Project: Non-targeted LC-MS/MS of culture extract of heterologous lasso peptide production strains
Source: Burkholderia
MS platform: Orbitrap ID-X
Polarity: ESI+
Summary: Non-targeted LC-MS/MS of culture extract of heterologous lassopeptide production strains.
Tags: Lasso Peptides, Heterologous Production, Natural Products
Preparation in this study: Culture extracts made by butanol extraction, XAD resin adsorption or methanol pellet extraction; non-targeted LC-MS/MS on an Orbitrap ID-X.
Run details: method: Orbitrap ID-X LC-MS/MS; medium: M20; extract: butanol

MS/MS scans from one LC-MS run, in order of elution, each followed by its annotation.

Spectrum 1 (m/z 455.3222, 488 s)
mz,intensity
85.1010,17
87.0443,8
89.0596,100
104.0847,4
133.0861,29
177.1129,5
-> The ion is C22H47O9+. Likely class: Organooxygen compounds.
Assigned peaks: 177.1129 C8H17O4+; 133.0861 C6H13O3+; 89.0596 C4H9O2+; 87.0443 C4H7O2+; 85.1010 C6H13+

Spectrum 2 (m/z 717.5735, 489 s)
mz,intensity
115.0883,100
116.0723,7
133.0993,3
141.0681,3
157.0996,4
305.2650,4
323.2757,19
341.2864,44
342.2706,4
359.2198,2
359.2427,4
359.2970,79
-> No annotation.

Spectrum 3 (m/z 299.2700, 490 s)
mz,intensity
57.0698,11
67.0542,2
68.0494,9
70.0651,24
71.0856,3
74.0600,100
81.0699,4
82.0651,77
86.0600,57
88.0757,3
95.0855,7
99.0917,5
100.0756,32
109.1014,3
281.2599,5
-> Ion C17H35N2O2+, likely [M+H]+ of C17H34N2O2; structure open.
Assigned peaks: 281.2599 C17H33N2O+; 100.0756 C5H10NO+; 99.0917 C5H11N2+; 95.0855 C7H11+; 86.0600 C4H8NO+; 82.0651 C5H8N+; 74.0600 C3H8NO+; 70.0651 C4H8N+; 68.0494 C4H6N+; 57.0698 C4H9+

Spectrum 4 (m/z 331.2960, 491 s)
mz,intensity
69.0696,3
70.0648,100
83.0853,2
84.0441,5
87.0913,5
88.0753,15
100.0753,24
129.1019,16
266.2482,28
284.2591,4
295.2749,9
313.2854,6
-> Ion C18H39N2O3+, likely [M+H]+ of C18H38N2O3; structure open.
Assigned peaks: 313.2854 C18H37N2O2+; 295.2749 C18H35N2O+; 284.2591 C17H34NO2+; 266.2482 C17H32NO+; 129.1019 C6H13N2O+; 100.0753 C5H10NO+; 88.0753 C4H10NO+; 87.0913 C4H11N2+; 84.0441 C4H6NO+; 70.0648 C4H8N+

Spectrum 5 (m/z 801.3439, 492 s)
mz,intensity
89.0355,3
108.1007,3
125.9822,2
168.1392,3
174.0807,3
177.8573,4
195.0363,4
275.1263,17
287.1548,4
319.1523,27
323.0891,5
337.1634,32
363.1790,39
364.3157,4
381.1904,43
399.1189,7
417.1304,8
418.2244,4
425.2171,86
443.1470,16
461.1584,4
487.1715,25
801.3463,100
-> No annotation.

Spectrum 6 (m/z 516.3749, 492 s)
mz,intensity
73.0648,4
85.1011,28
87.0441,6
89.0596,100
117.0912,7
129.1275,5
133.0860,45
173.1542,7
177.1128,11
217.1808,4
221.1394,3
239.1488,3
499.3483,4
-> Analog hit: Polidocanol | CCCCCCCCCCCCOCCOCCOCCOCCOCCOCCOCCOCCOCCO | [M+NH4]+ | delta -84.0939 | -C6H12. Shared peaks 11, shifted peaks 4. Ion C24H54NO10+, neutral C24H50O10. Probably C6H12 fewer (shorter chain); the site is not known. The link is tentative.
Assigned peaks: 499.3483 C24H51O10+; 239.1488 C10H23O6+; 221.1394 C10H21O5+; 217.1808 C12H25O3+; 177.1128 C8H17O4+; 173.1542 C10H21O2+; 133.0860 C6H13O3+; 129.1275 C8H17O+; 117.0912 C6H13O2+; 89.0596 C4H9O2+; 87.0441 C4H7O2+; 85.1011 C6H13+; 73.0648 C4H9O+

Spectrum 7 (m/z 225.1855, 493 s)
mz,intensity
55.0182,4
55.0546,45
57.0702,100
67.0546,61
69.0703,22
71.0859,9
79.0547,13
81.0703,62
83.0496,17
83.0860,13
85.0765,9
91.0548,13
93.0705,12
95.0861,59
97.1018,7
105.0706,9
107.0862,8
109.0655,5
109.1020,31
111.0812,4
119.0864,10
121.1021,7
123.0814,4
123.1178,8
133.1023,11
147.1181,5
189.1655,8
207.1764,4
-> The ion is C14H25O2+.
Assigned peaks: 123.1178 C9H15+; 121.1021 C9H13+; 119.0864 C9H11+; 111.0812 C7H11O+; 109.1020 C8H13+; 109.0655 C7H9O+; 107.0862 C8H11+; 105.0706 C8H9+; 97.1018 C7H13+; 95.0861 C7H11+; 93.0705 C7H9+; 91.0548 C7H7+; 83.0860 C6H11+; 83.0496 C5H7O+; 81.0703 C6H9+; 79.0547 C6H7+; 71.0859 C5H11+; 69.0703 C5H9+; 67.0546 C5H7+; 57.0702 C4H9+; 55.0546 C4H7+

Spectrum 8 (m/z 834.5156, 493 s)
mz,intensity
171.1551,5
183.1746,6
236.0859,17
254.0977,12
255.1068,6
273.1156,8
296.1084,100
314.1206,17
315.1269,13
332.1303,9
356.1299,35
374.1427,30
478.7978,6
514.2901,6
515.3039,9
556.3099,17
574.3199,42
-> Not annotated.

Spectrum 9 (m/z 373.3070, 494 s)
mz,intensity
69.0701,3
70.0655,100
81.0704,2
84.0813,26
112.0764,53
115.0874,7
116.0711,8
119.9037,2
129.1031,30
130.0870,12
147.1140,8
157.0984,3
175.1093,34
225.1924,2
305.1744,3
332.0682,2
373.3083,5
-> Ion C20H41N2O4+, likely [M+H]+ of C20H40N2O4; structure open.
Assigned peaks: 373.3083 C20H41N2O4+ precursor; 130.0870 C6H12NO2+; 129.1031 C6H13N2O+; 116.0711 C5H10NO2+; 115.0874 C5H11N2O+; 112.0764 C6H10NO+; 84.0813 C5H10N+; 70.0655 C4H8N+
Ranked candidates for C20H40N2O4 [M+H]+: CCCCCCCCCCCCC(O)CC(=O)NC(CCCN)C(=O)O (in silico) (0.08); not listed (0.92)

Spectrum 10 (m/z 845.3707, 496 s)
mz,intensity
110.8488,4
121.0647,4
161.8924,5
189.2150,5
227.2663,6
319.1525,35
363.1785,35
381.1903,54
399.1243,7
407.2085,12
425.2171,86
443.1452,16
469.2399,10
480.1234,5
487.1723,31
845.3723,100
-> Unknown.

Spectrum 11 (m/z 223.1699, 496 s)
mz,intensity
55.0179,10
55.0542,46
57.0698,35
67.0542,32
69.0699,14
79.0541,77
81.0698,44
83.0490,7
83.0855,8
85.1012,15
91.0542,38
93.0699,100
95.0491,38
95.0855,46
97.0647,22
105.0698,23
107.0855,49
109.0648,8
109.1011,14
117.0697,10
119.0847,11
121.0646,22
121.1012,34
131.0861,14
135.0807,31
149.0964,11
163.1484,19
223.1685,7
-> The ion is C14H23O2+.
Assigned peaks: 223.1685 C14H23O2+ precursor; 163.1484 C12H19+; 149.0964 C10H13O+; 135.0807 C9H11O+; 121.1012 C9H13+; 121.0646 C8H9O+; 119.0847 C9H11+; 117.0697 C9H9+; 109.1011 C8H13+; 109.0648 C7H9O+; 107.0855 C8H11+; 105.0698 C8H9+; 97.0647 C6H9O+; 95.0855 C7H11+; 95.0491 C6H7O+; 93.0699 C7H9+; 91.0542 C7H7+; 85.1012 C6H13+; 83.0855 C6H11+; 83.0490 C5H7O+; 81.0698 C6H9+; 79.0541 C6H7+; 69.0699 C5H9+; 67.0542 C5H7+; 57.0698 C4H9+; 55.0542 C4H7+; 55.0179 C3H3O+

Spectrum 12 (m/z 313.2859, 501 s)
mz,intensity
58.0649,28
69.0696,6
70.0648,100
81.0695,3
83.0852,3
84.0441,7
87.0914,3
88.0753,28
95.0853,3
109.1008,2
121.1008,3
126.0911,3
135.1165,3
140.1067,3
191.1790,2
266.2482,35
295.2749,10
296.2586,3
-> The ion is C18H37N2O2+.
Assigned peaks: 295.2749 C18H35N2O+; 266.2482 C17H32NO+; 88.0753 C4H10NO+; 84.0441 C4H6NO+; 70.0648 C4H8N+; 69.0696 C5H9+; 58.0649 C3H8N+

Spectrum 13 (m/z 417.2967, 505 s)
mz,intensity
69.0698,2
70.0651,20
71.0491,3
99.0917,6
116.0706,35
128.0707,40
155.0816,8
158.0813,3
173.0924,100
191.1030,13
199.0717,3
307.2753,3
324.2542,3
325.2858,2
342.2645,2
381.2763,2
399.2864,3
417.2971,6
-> Ion C21H41N2O6+, likely [M+H]+ of C21H40N2O6; structure open. Likely class: Carboxylic acids and derivatives.
Assigned peaks: 417.2971 C21H41N2O6+ precursor; 191.1030 C7H15N2O4+; 173.0924 C7H13N2O3+; 155.0816 C7H11N2O2+; 128.0707 C6H10NO2+; 116.0706 C5H10NO2+; 99.0917 C5H11N2+; 70.0651 C4H8N+

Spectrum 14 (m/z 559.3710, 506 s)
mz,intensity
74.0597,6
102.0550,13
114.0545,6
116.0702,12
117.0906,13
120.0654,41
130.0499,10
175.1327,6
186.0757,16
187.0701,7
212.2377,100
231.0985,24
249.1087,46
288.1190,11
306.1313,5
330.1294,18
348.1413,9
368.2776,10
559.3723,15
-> Ion C27H51N4O8+, likely [M+H]+ of C27H50N4O8; structure open. Likely class: Carboxylic acids and derivatives.
Assigned peaks: 559.3723 C27H51N4O8+ precursor; 368.2776 C19H36N4O3+•; 348.1413 C13H22N3O8+; 330.1294 C13H20N3O7+; 288.1190 C11H18N3O6+; 249.1087 C9H17N2O6+; 231.0985 C9H15N2O5+; 212.2377 C14H30N+; 186.0757 C8H12NO4+; 175.1327 C9H19O3+; 130.0499 C5H8NO3+; 120.0654 C4H10NO3+; 117.0906 C6H13O2+; 116.0702 C5H10NO2+; 114.0545 C5H8NO2+; 102.0550 C4H8NO2+; 74.0597 C3H8NO+

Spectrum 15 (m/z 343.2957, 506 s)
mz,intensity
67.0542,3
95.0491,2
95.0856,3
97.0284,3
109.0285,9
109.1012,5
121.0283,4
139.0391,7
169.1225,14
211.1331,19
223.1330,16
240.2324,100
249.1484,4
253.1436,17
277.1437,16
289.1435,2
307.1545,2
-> The ion is C19H39N2O3+.
Assigned peaks: 240.2324 C15H30NO+; 169.1225 C10H17O2+; 139.0391 C7H7O3+; 121.0283 C7H5O2+; 109.1012 C8H13+; 109.0285 C6H5O2+

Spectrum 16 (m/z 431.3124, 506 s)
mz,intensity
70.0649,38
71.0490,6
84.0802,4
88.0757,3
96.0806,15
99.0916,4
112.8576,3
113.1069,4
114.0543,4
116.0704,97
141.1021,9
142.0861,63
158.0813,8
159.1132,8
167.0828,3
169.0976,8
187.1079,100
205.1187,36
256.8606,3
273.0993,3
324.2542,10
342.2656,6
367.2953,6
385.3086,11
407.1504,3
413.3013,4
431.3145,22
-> Ion C22H43N2O6+, likely [M+H]+ of C22H42N2O6; structure open. Likely class: Carboxylic acids and derivatives.
Assigned peaks: 431.3145 C22H43N2O6+ precursor; 413.3013 C22H41N2O5+; 367.2953 C21H39N2O3+; 342.2656 C19H36NO4+; 324.2542 C19H34NO3+; 205.1187 C8H17N2O4+; 187.1079 C8H15N2O3+; 169.0976 C8H13N2O2+; 159.1132 C7H15N2O2+; 158.0813 C7H12NO3+; 142.0861 C7H12NO2+; 141.1021 C7H13N2O+; 116.0704 C5H10NO2+; 113.1069 C6H13N2+; 96.0806 C6H10N+; 84.0802 C5H10N+; 71.0490 C4H7O+; 70.0649 C4H8N+

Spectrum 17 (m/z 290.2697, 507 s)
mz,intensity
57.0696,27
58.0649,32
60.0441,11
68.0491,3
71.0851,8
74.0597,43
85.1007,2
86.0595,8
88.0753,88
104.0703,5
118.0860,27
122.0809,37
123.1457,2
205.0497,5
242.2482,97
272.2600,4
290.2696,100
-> Ion C16H36NO3+, likely [M+H]+ of C16H35NO3; structure open. Likely class: Organonitrogen compounds.
Assigned peaks: 290.2696 C16H36NO3+ precursor; 242.2482 C15H32NO+; 122.0809 C4H12NO3+; 118.0860 C5H12NO2+; 104.0703 C4H10NO2+; 88.0753 C4H10NO+; 86.0595 C4H8NO+; 74.0597 C3H8NO+; 71.0851 C5H11+; 60.0441 C2H6NO+; 58.0649 C3H8N+; 57.0696 C4H9+
Ranked candidates for C16H35NO3 [M+H]+: N,N-bis(2-hydroxyethyl)dodecan-1-amine oxide, CCCCCCCCCCCC[N+]([O-])(CCO)CCO (0.49); not listed (0.51)

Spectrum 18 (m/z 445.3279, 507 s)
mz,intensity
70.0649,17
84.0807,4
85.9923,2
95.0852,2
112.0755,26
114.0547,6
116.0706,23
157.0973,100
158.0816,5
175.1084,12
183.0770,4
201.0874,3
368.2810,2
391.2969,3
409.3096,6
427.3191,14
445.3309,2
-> Best ion formula, uncertain: C23H45N2O6+.
Assigned peaks: 445.3309 C23H45N2O6+ precursor; 183.0770 C8H11N2O3+; 175.1084 C7H15N2O3+; 158.0816 C7H12NO3+; 157.0973 C7H13N2O2+; 116.0706 C5H10NO2+; 114.0547 C5H8NO2+; 112.0755 C6H10NO+; 84.0807 C5H10N+; 70.0649 C4H8N+

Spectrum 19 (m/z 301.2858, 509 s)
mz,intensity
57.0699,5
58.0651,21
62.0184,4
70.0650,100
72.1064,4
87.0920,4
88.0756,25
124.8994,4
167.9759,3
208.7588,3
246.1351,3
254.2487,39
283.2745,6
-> Ion C17H37N2O2+, likely [M+H]+ of C17H36N2O2; structure open.
Assigned peaks: 283.2745 C17H35N2O+; 254.2487 C16H32NO+; 88.0756 C4H10NO+; 70.0650 C4H8N+; 58.0651 C3H8N+; 57.0699 C4H9+

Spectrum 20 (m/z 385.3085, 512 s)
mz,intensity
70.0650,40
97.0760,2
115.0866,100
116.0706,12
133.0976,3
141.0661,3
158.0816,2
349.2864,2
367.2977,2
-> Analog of FA 16:1 amide of ornithine; mass difference +15.9949, +O. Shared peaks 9, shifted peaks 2. Likely C21H40N2O4, observed as [M+H]+. Most simply an extra oxygen (hydroxylated or oxidized form), position undetermined.
Assigned peaks: 349.2864 C21H37N2O2+; 133.0976 C5H13N2O2+; 116.0706 C5H10NO2+; 115.0866 C5H11N2O+; 97.0760 C5H9N2+; 70.0650 C4H8N+

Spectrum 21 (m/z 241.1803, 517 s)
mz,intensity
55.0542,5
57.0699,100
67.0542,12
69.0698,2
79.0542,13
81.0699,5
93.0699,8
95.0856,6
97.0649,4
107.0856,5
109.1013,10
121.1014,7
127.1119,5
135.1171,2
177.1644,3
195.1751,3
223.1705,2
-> The ion is C14H25O3+.
Assigned peaks: 127.1119 C8H15O+; 121.1014 C9H13+; 109.1013 C8H13+; 107.0856 C8H11+; 95.0856 C7H11+; 93.0699 C7H9+; 81.0699 C6H9+; 79.0542 C6H7+; 67.0542 C5H7+; 57.0699 C4H9+; 55.0542 C4H7+

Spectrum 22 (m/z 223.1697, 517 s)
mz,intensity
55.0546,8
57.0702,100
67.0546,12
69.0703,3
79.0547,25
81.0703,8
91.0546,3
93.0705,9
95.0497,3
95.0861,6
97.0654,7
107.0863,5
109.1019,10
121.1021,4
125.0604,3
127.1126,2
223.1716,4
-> The ion is C14H23O2+.
Assigned peaks: 223.1716 C14H23O2+ precursor; 109.1019 C8H13+; 107.0863 C8H11+; 97.0654 C6H9O+; 95.0861 C7H11+; 93.0705 C7H9+; 81.0703 C6H9+; 79.0547 C6H7+; 67.0546 C5H7+; 57.0702 C4H9+; 55.0546 C4H7+
